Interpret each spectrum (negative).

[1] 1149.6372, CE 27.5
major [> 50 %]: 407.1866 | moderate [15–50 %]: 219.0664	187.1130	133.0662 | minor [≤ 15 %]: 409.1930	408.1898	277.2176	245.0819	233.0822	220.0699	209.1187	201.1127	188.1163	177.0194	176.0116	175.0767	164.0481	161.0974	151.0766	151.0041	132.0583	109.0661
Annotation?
No confident match or formula.

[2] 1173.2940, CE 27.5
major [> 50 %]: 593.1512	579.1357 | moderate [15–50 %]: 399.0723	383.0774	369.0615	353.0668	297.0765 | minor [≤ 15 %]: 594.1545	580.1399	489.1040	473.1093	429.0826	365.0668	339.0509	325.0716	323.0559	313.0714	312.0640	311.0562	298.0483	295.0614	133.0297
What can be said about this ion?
No confident match or formula.

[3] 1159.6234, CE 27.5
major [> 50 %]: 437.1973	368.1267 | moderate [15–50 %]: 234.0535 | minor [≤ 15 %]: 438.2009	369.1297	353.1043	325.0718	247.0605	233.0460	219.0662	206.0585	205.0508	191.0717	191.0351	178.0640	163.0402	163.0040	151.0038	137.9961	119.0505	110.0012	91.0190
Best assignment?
Unknown.

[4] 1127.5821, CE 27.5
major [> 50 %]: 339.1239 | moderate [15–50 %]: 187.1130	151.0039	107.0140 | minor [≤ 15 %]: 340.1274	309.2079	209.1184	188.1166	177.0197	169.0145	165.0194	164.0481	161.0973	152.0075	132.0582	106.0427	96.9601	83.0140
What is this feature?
Unknown.

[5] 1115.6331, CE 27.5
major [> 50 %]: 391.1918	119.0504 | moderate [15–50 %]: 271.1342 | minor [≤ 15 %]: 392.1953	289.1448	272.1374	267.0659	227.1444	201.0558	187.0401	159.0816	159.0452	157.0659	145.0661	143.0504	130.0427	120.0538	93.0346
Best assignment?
Unknown.

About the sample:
Species named by the depositors: Rhynchosia volubilis
MS platform: Q Exactive
Title: Reference metabolome of Rhynchosia volubilis, several tissues, redundant spectra removed
